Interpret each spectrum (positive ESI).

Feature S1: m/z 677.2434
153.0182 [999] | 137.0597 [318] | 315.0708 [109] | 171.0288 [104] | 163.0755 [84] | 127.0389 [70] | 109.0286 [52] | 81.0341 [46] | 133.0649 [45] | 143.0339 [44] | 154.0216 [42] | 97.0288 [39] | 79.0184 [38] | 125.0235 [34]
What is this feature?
Composition C33H41O15+; not identified further. Confidence 1.00. CE 27.5.
Peaks:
  m/z 81.0341 C5H5O+
  m/z 109.0286 C6H5O2+
  m/z 127.0389 C6H7O3+
  m/z 133.0649 C9H9O+
  m/z 137.0597 C8H9O2+
  m/z 143.0339 C6H7O4+
  m/z 153.0182 C7H5O4+
  m/z 163.0755 C10H11O2+
  m/z 171.0288 C7H7O5+
  m/z 315.0708 C13H15O9+

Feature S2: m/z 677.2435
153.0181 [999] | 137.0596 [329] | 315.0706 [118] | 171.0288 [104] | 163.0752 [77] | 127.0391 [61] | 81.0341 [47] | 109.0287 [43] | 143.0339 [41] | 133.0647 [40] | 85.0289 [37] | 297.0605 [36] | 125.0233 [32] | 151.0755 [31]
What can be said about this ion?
Composition C33H41O15+; not identified further. Class: Lignan glycosides. Confidence 1.00. CE 27.5.
Peaks:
  m/z 81.0341 C5H5O+
  m/z 109.0287 C6H5O2+
  m/z 127.0391 C6H7O3+
  m/z 133.0647 C9H9O+
  m/z 137.0596 C8H9O2+
  m/z 143.0339 C6H7O4+
  m/z 153.0181 C7H5O4+
  m/z 163.0752 C10H11O2+
  m/z 171.0288 C7H7O5+
  m/z 315.0706 C13H15O9+

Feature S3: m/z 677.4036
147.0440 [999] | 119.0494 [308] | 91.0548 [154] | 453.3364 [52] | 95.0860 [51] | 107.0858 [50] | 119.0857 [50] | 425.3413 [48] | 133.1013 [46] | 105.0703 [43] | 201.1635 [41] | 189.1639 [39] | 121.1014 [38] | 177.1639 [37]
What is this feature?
Likely formula C41H56O8 ([M+H]+, ion C41H57O8+). Confidence 0.95. CE 27.5.
Peaks:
  m/z 91.0548 C7H7+
  m/z 95.0860 C7H11+
  m/z 105.0703 C8H9+
  m/z 107.0858 C8H11+
  m/z 119.0494 C8H7O+
  m/z 119.0857 C9H11+
  m/z 133.1013 C10H13+
  m/z 147.0440 C9H7O2+
  m/z 201.1635 C15H21+
  m/z 425.3413 C29H45O2+
  m/z 453.3364 C30H45O3+

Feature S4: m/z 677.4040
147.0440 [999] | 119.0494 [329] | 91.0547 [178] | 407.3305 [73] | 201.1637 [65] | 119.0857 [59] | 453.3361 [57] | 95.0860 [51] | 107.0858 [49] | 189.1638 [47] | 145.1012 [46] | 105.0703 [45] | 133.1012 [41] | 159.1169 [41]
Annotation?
Likely formula C41H56O8 ([M+H]+, ion C41H57O8+). Confidence 0.95. CE 27.5.
Peaks:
  m/z 91.0547 C7H7+
  m/z 95.0860 C7H11+
  m/z 105.0703 C8H9+
  m/z 107.0858 C8H11+
  m/z 119.0494 C8H7O+
  m/z 119.0857 C9H11+
  m/z 133.1012 C10H13+
  m/z 145.1012 C11H13+
  m/z 147.0440 C9H7O2+
  m/z 159.1169 C12H15+
  m/z 189.1638 C14H21+
  m/z 201.1637 C15H21+
  m/z 407.3305 C29H43O+
  m/z 453.3361 C30H45O3+

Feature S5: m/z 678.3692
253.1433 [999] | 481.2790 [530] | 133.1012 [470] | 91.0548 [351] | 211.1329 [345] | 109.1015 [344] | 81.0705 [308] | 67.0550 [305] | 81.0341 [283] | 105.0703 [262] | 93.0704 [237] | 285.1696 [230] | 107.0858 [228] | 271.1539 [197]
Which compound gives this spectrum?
Likely formula C32H52O14 ([M+NH4]+, ion C32H56NO14+). Confidence 0.97. CE 27.5.
Peaks:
  m/z 67.0550 C5H7+
  m/z 81.0341 C5H5O+
  m/z 81.0705 C6H9+
  m/z 91.0548 C7H7+
  m/z 93.0704 C7H9+
  m/z 105.0703 C8H9+
  m/z 107.0858 C8H11+
  m/z 109.1015 C8H13+
  m/z 133.1012 C10H13+
  m/z 211.1329 C12H19O3+
  m/z 253.1433 C14H21O4+
  m/z 271.1539 C14H23O5+
  m/z 285.1696 C15H25O5+
  m/z 481.2790 C26H41O8+ (loss of C6H15NO6)

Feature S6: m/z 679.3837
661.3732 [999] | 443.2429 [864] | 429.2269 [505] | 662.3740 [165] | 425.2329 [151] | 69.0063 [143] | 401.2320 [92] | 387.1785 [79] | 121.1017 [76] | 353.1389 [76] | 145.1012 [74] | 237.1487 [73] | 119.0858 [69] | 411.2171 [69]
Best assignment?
Likely formula C40H54O9 ([M+H]+, ion C40H55O9+). Confidence 0.91. CE 27.5.
Peaks:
  m/z 119.0858 C9H11+
  m/z 121.1017 C9H13+
  m/z 145.1012 C11H13+
  m/z 237.1487 C14H21O3+
  m/z 353.1389 C21H21O5+
  m/z 401.2320 C24H33O5+
  m/z 411.2171 C25H31O5+
  m/z 425.2329 C26H33O5+
  m/z 429.2269 C25H33O6+
  m/z 443.2429 C26H35O6+
  m/z 661.3732 C40H53O8+ (loss of H2O)

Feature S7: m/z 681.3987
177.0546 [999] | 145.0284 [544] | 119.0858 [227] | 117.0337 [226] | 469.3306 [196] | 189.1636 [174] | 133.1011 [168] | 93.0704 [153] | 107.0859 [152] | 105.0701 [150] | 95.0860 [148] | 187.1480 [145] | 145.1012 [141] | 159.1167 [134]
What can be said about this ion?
Likely formula C40H56O9 ([M+H]+, ion C40H57O9+). Confidence 0.97. CE 27.5.
Peaks:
  m/z 93.0704 C7H9+
  m/z 95.0860 C7H11+
  m/z 105.0701 C8H9+
  m/z 107.0859 C8H11+
  m/z 117.0337 C8H5O+
  m/z 119.0858 C9H11+
  m/z 133.1011 C10H13+
  m/z 145.0284 C9H5O2+
  m/z 145.1012 C11H13+
  m/z 159.1167 C12H15+
  m/z 177.0546 C10H9O3+
  m/z 187.1480 C14H19+
  m/z 189.1636 C14H21+
  m/z 469.3306 C30H45O4+

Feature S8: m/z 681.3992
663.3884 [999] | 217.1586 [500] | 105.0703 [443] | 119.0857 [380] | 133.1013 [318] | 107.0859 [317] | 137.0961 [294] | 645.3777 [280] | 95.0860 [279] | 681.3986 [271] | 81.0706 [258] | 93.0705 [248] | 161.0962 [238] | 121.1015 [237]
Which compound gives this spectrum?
Ion formula probably C40H57O9+. Confidence 0.77. CE 27.5.
Peaks:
  m/z 81.0706 C6H9+
  m/z 93.0705 C7H9+
  m/z 95.0860 C7H11+
  m/z 105.0703 C8H9+
  m/z 107.0859 C8H11+
  m/z 119.0857 C9H11+
  m/z 121.1015 C9H13+
  m/z 133.1013 C10H13+
  m/z 137.0961 C9H13O+
  m/z 161.0962 C11H13O+
  m/z 217.1586 C15H21O+
  m/z 645.3777 C40H53O7+ (loss of 2 H2O)
  m/z 663.3884 C40H55O8+ (loss of H2O)
  m/z 681.3986 C40H57O9+ (precursor)

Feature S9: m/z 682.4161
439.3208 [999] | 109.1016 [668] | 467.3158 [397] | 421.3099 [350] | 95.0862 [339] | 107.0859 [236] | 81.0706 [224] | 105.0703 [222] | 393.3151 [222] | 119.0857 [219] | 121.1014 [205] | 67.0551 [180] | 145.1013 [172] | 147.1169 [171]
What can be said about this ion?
Likely formula C36H56O11 ([M+NH4]+, ion C36H60NO11+). Confidence 0.99. CE 27.5.
Possible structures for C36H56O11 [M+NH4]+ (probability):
  Ilexsaponin A1, CC1CCC2(C(=O)OC3OC(CO)C(O)C(O)C3O)CCC3(C)C(=CCC4C5(C)CCC(O)C(C)(C(=O)O)C5CCC43C)C2C1(C)O, p=6%
  CC1CCC2(C(=O)O)CCC3(C)C(=CCC4C5(C)CCC(OC6OC(CO)C(O)C(O)C6O)C(C)(C(=O)O)C5CCC43C)C2C1(C)O, p=4%
  not listed, p=90%
Peaks:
  m/z 67.0551 C5H7+
  m/z 81.0706 C6H9+
  m/z 95.0862 C7H11+
  m/z 105.0703 C8H9+
  m/z 107.0859 C8H11+
  m/z 109.1016 C8H13+
  m/z 119.0857 C9H11+
  m/z 121.1014 C9H13+
  m/z 145.1013 C11H13+
  m/z 147.1169 C11H15+
  m/z 393.3151 C28H41O+
  m/z 439.3208 C29H43O3+

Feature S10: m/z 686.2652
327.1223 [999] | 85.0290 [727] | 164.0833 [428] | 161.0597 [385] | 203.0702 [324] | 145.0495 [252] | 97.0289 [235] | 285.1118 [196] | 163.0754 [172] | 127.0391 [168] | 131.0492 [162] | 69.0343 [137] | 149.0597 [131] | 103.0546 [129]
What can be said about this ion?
Likely formula C31H40O16 ([M+NH4]+, ion C31H44NO16+). Confidence 0.97. CE 27.5.
Peaks:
  m/z 69.0343 C4H5O+
  m/z 85.0290 C4H5O2+
  m/z 97.0289 C5H5O2+
  m/z 103.0546 C8H7+
  m/z 127.0391 C6H7O3+
  m/z 131.0492 C9H7O+
  m/z 145.0495 C6H9O4+
  m/z 149.0597 C9H9O2+
  m/z 161.0597 C10H9O2+
  m/z 163.0754 C10H11O2+
  m/z 164.0833 C10H12O2+•
  m/z 203.0702 C12H11O3+
  m/z 285.1118 C17H17O4+
  m/z 327.1223 C19H19O5+

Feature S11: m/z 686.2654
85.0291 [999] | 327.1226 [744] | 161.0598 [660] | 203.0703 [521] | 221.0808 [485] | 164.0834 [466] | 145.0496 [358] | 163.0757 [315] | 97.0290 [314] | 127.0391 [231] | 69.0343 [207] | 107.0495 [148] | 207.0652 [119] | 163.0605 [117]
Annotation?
Likely formula C31H40O16 ([M+NH4]+, ion C31H44NO16+). Confidence 0.97. CE 27.5.
Peaks:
  m/z 69.0343 C4H5O+
  m/z 85.0291 C4H5O2+
  m/z 97.0290 C5H5O2+
  m/z 107.0495 C7H7O+
  m/z 127.0391 C6H7O3+
  m/z 145.0496 C6H9O4+
  m/z 161.0598 C10H9O2+
  m/z 163.0605 C6H11O5+
  m/z 163.0757 C10H11O2+
  m/z 164.0834 C10H12O2+•
  m/z 203.0703 C12H11O3+
  m/z 207.0652 C11H11O4+
  m/z 221.0808 C12H13O4+
  m/z 327.1226 C19H19O5+

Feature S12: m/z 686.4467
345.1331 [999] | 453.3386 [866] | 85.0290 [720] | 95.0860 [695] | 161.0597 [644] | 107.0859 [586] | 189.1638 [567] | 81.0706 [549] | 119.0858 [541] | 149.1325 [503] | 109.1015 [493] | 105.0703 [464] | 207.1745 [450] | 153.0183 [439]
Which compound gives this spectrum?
Likely formula C36H60O11 ([M+NH4]+, ion C36H64NO11+). Confidence 0.99. CE 27.5.
Peaks:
  m/z 81.0706 C6H9+
  m/z 85.0290 C4H5O2+
  m/z 95.0860 C7H11+
  m/z 105.0703 C8H9+
  m/z 107.0859 C8H11+
  m/z 109.1015 C8H13+
  m/z 119.0858 C9H11+
  m/z 149.1325 C11H17+
  m/z 153.0183 C7H5O4+
  m/z 161.0597 C10H9O2+
  m/z 189.1638 C14H21+
  m/z 207.1745 C14H23O+
  m/z 345.1331 C19H21O6+

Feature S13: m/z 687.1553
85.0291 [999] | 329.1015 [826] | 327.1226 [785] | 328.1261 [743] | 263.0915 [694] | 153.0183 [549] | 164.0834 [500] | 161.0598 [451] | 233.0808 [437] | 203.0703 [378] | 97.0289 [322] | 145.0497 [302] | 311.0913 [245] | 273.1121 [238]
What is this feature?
Formula only (level 4): C32H30O17, [M+H]+. CE 27.5.
Peaks:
  m/z 85.0291 C4H5O2+
  m/z 97.0289 C5H5O2+
  m/z 145.0497 C6H9O4+
  m/z 153.0183 C7H5O4+
  m/z 161.0598 C10H9O2+
  m/z 164.0834 C10H12O2+•
  m/z 203.0703 C12H11O3+
  m/z 233.0808 C13H13O4+
  m/z 263.0915 C14H15O5+
  m/z 273.1121 C16H17O4+
  m/z 311.0913 C18H15O5+
  m/z 327.1226 C19H19O5+
  m/z 328.1261 C26H16+•
  m/z 329.1015 C18H17O6+

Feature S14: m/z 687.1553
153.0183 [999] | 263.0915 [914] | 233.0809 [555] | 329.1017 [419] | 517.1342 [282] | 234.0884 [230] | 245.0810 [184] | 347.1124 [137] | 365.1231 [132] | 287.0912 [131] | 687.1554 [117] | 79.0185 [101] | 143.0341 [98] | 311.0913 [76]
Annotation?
Likely formula C32H30O17 ([M+H]+, ion C32H31O17+). Confidence 0.84. CE 27.5.
Possible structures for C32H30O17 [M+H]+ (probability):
  CC(C)c1cc(=O)c2c(O)cc(O)c(C3OC(CO)C(O)C(OC(=O)c4cc(O)c(O)c(O)c4)C3OC(=O)c3cc(O)c(O)c(O)c3)c2o1, p=29%
  CC(C)c1cc(=O)c2c(O)c(C3OC(CO)C(O)C(OC(=O)c4cc(O)c(O)c(O)c4)C3OC(=O)c3cc(O)c(O)c(O)c3)c(O)cc2o1, p=15%
  not listed, p=56%
Peaks:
  m/z 79.0185 C5H3O+
  m/z 143.0341 C6H7O4+
  m/z 153.0183 C7H5O4+
  m/z 233.0809 C13H13O4+
  m/z 234.0884 C13H14O4+•
  m/z 245.0810 C14H13O4+
  m/z 263.0915 C14H15O5+
  m/z 287.0912 C16H15O5+
  m/z 311.0913 C18H15O5+
  m/z 329.1017 C18H17O6+
  m/z 347.1124 C18H19O7+
  m/z 365.1231 C18H21O8+
  m/z 517.1342 C25H25O12+ (loss of C7H6O5)
  m/z 687.1554 C32H31O17+ (precursor)

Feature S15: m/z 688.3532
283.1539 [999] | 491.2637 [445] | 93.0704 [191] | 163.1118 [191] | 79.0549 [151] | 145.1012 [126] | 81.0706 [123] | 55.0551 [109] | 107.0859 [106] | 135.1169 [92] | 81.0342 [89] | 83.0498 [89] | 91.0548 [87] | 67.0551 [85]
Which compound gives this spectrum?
Likely formula C33H50O14 ([M+NH4]+, ion C33H54NO14+). Confidence 0.94. CE 27.5.
Peaks:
  m/z 55.0551 C4H7+
  m/z 67.0551 C5H7+
  m/z 79.0549 C6H7+
  m/z 81.0342 C5H5O+
  m/z 81.0706 C6H9+
  m/z 83.0498 C5H7O+
  m/z 91.0548 C7H7+
  m/z 93.0704 C7H9+
  m/z 107.0859 C8H11+
  m/z 135.1169 C10H15+
  m/z 145.1012 C11H13+
  m/z 163.1118 C11H15O+
  m/z 283.1539 C15H23O5+
  m/z 491.2637 C27H39O8+ (loss of C6H15NO6)

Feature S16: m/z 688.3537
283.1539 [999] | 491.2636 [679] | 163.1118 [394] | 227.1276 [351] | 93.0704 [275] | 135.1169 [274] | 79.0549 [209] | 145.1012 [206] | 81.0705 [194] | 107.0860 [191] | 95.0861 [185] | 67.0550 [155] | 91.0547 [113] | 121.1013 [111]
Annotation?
Likely formula C33H50O14 ([M+NH4]+, ion C33H54NO14+). Confidence 0.94. CE 27.5.
Peaks:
  m/z 67.0550 C5H7+
  m/z 79.0549 C6H7+
  m/z 81.0705 C6H9+
  m/z 91.0547 C7H7+
  m/z 93.0704 C7H9+
  m/z 95.0861 C7H11+
  m/z 107.0860 C8H11+
  m/z 121.1013 C9H13+
  m/z 135.1169 C10H15+
  m/z 145.1012 C11H13+
  m/z 163.1118 C11H15O+
  m/z 227.1276 C12H19O4+
  m/z 283.1539 C15H23O5+
  m/z 491.2636 C27H39O8+ (loss of C6H15NO6)

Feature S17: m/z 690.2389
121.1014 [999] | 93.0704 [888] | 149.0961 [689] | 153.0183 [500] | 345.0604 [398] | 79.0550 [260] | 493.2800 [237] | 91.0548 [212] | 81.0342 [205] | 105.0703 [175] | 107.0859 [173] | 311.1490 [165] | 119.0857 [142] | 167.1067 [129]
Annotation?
Likely formula C33H36O15 ([M+NH4]+, ion C33H40NO15+). Confidence 0.98. CE 27.5.
Peaks:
  m/z 79.0550 C6H7+
  m/z 81.0342 C5H5O+
  m/z 91.0548 C7H7+
  m/z 93.0704 C7H9+
  m/z 105.0703 C8H9+
  m/z 107.0859 C8H11+
  m/z 119.0857 C9H11+
  m/z 121.1014 C9H13+
  m/z 149.0961 C10H13O+
  m/z 153.0183 C7H5O4+
  m/z 167.1067 C10H15O2+
  m/z 311.1490 C16H23O6+
  m/z 345.0604 C17H13O8+

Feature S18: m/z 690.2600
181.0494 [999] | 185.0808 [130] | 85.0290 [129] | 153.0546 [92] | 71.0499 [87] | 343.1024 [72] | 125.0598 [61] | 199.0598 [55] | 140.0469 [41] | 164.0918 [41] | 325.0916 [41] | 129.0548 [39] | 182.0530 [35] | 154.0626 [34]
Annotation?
Likely formula C30H40O17 ([M+NH4]+, ion C30H44NO17+). Confidence 0.97. CE 27.5.
Possible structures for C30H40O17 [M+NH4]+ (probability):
  COc1cc(OC)c(OC2OC(COC(=O)c3cc(OC)c(OC4OC(C)C(O)C(O)C4O)c(OC)c3)C(O)C(O)C2O)c(OC)c1 (in silico), p=7%
  COc1cc(OC2OC(COC(=O)c3cc(OC)c(OC4OC(C)C(O)C(O)C4O)c(OC)c3)C(O)C(O)C2O)cc(OC)c1OC (in silico), p=6%
  not listed, p=87%
Peaks:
  m/z 71.0499 C4H7O+
  m/z 85.0290 C4H5O2+
  m/z 125.0598 C7H9O2+
  m/z 153.0546 C8H9O3+
  m/z 164.0918 C6H14NO4+
  m/z 181.0494 C9H9O4+
  m/z 185.0808 C9H13O4+
  m/z 199.0598 C9H11O5+
  m/z 325.0916 C15H17O8+
  m/z 343.1024 C15H19O9+

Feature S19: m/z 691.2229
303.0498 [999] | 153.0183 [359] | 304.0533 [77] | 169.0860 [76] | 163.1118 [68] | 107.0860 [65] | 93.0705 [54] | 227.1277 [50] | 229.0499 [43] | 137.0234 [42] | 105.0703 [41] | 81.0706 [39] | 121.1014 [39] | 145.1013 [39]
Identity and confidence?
Composition C33H39O16+; not identified further. Confidence 0.96. CE 27.5.
Peaks:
  m/z 93.0705 C7H9+
  m/z 105.0703 C8H9+
  m/z 107.0860 C8H11+
  m/z 137.0234 C7H5O3+
  m/z 153.0183 C7H5O4+
  m/z 163.1118 C11H15O+
  m/z 169.0860 C9H13O3+
  m/z 227.1277 C12H19O4+
  m/z 229.0499 C13H9O4+
  m/z 303.0498 C15H11O7+

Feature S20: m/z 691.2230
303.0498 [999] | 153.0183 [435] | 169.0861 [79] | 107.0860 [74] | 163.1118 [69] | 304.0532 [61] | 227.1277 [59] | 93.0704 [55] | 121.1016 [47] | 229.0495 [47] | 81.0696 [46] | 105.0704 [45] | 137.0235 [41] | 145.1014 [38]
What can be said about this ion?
Composition C33H39O16+; not identified further. Confidence 0.96. CE 27.5.
Peaks:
  m/z 81.0696 C6H9+
  m/z 93.0704 C7H9+
  m/z 105.0704 C8H9+
  m/z 107.0860 C8H11+
  m/z 121.1016 C9H13+
  m/z 137.0235 C7H5O3+
  m/z 153.0183 C7H5O4+
  m/z 163.1118 C11H15O+
  m/z 169.0861 C9H13O3+
  m/z 227.1277 C12H19O4+
  m/z 229.0495 C13H9O4+
  m/z 303.0498 C15H11O7+

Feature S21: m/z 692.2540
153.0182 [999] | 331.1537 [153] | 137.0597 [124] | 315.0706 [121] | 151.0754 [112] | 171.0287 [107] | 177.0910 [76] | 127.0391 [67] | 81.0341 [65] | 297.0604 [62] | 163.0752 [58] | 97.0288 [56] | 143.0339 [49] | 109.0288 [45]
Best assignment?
Likely formula C33H38O15 ([M+NH4]+, ion C33H42NO15+). Confidence 0.97. CE 27.5.
Peaks:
  m/z 81.0341 C5H5O+
  m/z 97.0288 C5H5O2+
  m/z 109.0288 C6H5O2+
  m/z 127.0391 C6H7O3+
  m/z 137.0597 C8H9O2+
  m/z 143.0339 C6H7O4+
  m/z 151.0754 C9H11O2+
  m/z 153.0182 C7H5O4+
  m/z 163.0752 C10H11O2+
  m/z 171.0287 C7H7O5+
  m/z 177.0910 C11H13O2+
  m/z 297.0604 C13H13O8+
  m/z 315.0706 C13H15O9+
  m/z 331.1537 C19H23O5+

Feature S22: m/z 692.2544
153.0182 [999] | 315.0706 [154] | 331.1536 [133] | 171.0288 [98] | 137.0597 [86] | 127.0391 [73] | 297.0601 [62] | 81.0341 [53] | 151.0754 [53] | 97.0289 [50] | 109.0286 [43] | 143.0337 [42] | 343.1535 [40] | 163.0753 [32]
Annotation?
Likely formula C33H38O15 ([M+NH4]+, ion C33H42NO15+). Confidence 0.97. CE 27.5.
Peaks:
  m/z 81.0341 C5H5O+
  m/z 97.0289 C5H5O2+
  m/z 109.0286 C6H5O2+
  m/z 127.0391 C6H7O3+
  m/z 137.0597 C8H9O2+
  m/z 143.0337 C6H7O4+
  m/z 151.0754 C9H11O2+
  m/z 153.0182 C7H5O4+
  m/z 171.0288 C7H7O5+
  m/z 297.0601 C13H13O8+
  m/z 315.0706 C13H15O9+
  m/z 331.1536 C19H23O5+
  m/z 343.1535 C20H23O5+

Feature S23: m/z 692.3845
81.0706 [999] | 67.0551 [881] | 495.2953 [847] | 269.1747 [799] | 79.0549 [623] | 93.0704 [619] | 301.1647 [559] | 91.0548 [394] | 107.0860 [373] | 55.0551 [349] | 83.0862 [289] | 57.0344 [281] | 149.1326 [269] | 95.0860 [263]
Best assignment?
Likely formula C33H54O14 ([M+NH4]+, ion C33H58NO14+). Confidence 0.93. CE 27.5.
Peaks:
  m/z 55.0551 C4H7+
  m/z 57.0344 C3H5O+
  m/z 67.0551 C5H7+
  m/z 79.0549 C6H7+
  m/z 81.0706 C6H9+
  m/z 83.0862 C6H11+
  m/z 91.0548 C7H7+
  m/z 93.0704 C7H9+
  m/z 95.0860 C7H11+
  m/z 107.0860 C8H11+
  m/z 149.1326 C11H17+
  m/z 269.1747 C15H25O4+
  m/z 301.1647 C15H25O6+
  m/z 495.2953 C27H43O8+ (loss of C6H15NO6)

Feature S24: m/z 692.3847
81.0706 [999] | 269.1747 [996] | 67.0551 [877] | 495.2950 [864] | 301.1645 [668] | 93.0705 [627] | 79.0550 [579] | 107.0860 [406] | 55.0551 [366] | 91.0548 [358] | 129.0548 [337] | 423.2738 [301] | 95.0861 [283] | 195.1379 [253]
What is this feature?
Likely formula C33H54O14 ([M+NH4]+, ion C33H58NO14+). Confidence 0.94. CE 27.5.
Peaks:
  m/z 55.0551 C4H7+
  m/z 67.0551 C5H7+
  m/z 79.0550 C6H7+
  m/z 81.0706 C6H9+
  m/z 91.0548 C7H7+
  m/z 93.0705 C7H9+
  m/z 95.0861 C7H11+
  m/z 107.0860 C8H11+
  m/z 129.0548 C6H9O3+
  m/z 195.1379 C12H19O2+
  m/z 269.1747 C15H25O4+
  m/z 301.1645 C15H25O6+
  m/z 423.2738 C24H39O6+
  m/z 495.2950 C27H43O8+ (loss of C6H15NO6)

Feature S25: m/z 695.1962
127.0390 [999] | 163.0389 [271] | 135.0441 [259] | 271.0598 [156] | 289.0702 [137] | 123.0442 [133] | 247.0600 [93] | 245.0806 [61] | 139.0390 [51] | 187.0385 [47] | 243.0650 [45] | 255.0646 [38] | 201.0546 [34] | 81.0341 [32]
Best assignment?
Composition C35H35O15+; not identified further. Confidence 0.98. CE 27.5.
Peaks:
  m/z 123.0442 C7H7O2+
  m/z 127.0390 C6H7O3+
  m/z 135.0441 C8H7O2+
  m/z 139.0390 C7H7O3+
  m/z 163.0389 C9H7O3+
  m/z 187.0385 C11H7O3+
  m/z 243.0650 C14H11O4+
  m/z 245.0806 C14H13O4+
  m/z 247.0600 C13H11O5+
  m/z 271.0598 C15H11O5+
  m/z 289.0702 C15H13O6+

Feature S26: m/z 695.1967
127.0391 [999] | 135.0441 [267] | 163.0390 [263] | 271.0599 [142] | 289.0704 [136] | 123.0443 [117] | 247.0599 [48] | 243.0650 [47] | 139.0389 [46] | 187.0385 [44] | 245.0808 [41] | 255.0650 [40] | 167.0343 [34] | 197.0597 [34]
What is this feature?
Composition C35H35O15+; not identified further. Confidence 0.98. CE 27.5.
Peaks:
  m/z 123.0443 C7H7O2+
  m/z 127.0391 C6H7O3+
  m/z 135.0441 C8H7O2+
  m/z 139.0389 C7H7O3+
  m/z 163.0390 C9H7O3+
  m/z 187.0385 C11H7O3+
  m/z 243.0650 C14H11O4+
  m/z 245.0808 C14H13O4+
  m/z 247.0599 C13H11O5+
  m/z 255.0650 C15H11O4+
  m/z 271.0599 C15H11O5+
  m/z 289.0704 C15H13O6+

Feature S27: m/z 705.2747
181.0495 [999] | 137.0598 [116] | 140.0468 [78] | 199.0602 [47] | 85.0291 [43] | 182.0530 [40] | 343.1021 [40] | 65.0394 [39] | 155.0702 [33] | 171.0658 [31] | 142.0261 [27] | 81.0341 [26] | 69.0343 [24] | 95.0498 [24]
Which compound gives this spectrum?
Composition C35H45O15+; not identified further. Confidence 0.99. CE 27.5.
Peaks:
  m/z 85.0291 C4H5O2+
  m/z 137.0598 C8H9O2+
  m/z 181.0495 C9H9O4+
  m/z 199.0602 C9H11O5+
  m/z 343.1021 C15H19O9+

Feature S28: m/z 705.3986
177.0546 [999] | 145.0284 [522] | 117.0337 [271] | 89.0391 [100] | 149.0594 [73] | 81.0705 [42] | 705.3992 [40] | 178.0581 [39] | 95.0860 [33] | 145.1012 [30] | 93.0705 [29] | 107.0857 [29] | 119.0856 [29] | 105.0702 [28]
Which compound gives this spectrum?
Composition C42H57O9+; not identified further. Confidence 0.93. CE 27.5.
Peaks:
  m/z 81.0705 C6H9+
  m/z 89.0391 C7H5+
  m/z 117.0337 C8H5O+
  m/z 145.0284 C9H5O2+
  m/z 149.0594 C9H9O2+
  m/z 177.0546 C10H9O3+
  m/z 705.3992 C42H57O9+ (precursor)

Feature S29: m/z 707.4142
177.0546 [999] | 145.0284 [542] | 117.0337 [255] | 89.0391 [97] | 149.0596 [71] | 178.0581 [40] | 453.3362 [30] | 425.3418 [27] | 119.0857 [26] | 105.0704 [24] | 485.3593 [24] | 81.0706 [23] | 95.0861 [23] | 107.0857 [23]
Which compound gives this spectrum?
Composition C42H59O9+; not identified further. Confidence 0.99. CE 27.5.
Peaks:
  m/z 89.0391 C7H5+
  m/z 117.0337 C8H5O+
  m/z 145.0284 C9H5O2+
  m/z 149.0596 C9H9O2+
  m/z 177.0546 C10H9O3+

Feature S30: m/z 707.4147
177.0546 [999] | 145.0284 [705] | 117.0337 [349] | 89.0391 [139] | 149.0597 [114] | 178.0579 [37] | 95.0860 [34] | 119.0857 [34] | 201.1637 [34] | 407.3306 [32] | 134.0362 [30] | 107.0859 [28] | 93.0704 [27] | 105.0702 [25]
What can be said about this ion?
Likely formula C42H58O9 ([M+H]+, ion C42H59O9+). Class: Prenol lipids. Confidence 0.97. CE 27.5.
Peaks:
  m/z 89.0391 C7H5+
  m/z 117.0337 C8H5O+
  m/z 145.0284 C9H5O2+
  m/z 149.0597 C9H9O2+
  m/z 177.0546 C10H9O3+

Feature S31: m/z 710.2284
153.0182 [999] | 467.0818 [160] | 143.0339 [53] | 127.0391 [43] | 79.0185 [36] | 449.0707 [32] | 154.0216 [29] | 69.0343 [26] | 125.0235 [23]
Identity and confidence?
Likely formula C32H36O17 ([M+NH4]+, ion C32H40NO17+). Confidence 0.97. CE 27.5.
Peaks:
  m/z 127.0391 C6H7O3+
  m/z 143.0339 C6H7O4+
  m/z 153.0182 C7H5O4+
  m/z 467.0818 C20H19O13+

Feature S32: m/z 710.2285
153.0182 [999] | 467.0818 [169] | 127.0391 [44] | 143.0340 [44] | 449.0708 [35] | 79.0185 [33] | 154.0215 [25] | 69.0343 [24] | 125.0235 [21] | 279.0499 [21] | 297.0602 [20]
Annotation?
Likely formula C32H36O17 ([M+NH4]+, ion C32H40NO17+). Confidence 0.97. CE 27.5.
Peaks:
  m/z 127.0391 C6H7O3+
  m/z 143.0340 C6H7O4+
  m/z 153.0182 C7H5O4+
  m/z 467.0818 C20H19O13+

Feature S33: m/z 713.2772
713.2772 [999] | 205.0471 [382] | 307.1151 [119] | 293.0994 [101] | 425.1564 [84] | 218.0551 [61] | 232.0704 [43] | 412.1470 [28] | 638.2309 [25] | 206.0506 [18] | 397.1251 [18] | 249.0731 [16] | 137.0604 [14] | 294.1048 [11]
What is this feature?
Likely formula C35H46O14 ([M+Na]+, ion C35H46NaO14+). Confidence 0.94. CE 27.5.
Peaks:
  m/z 205.0471 C9H10NaO4+
  m/z 218.0551 C10H11NaO4+•
  m/z 232.0704 C11H13NaO4+•
  m/z 249.0731 C11H14NaO5+
  m/z 293.0994 C13H18NaO6+
  m/z 307.1151 C14H20NaO6+
  m/z 397.1251 C20H22NaO7+
  m/z 425.1564 C22H26NaO7+
  m/z 713.2772 C35H46NaO14+ (precursor)

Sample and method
Species named by the depositors: Callistemon rigidus
Acquired on: Q Exactive
Title: Reference metabolome of Callistemon rigidus, several tissues, redundant spectra removed
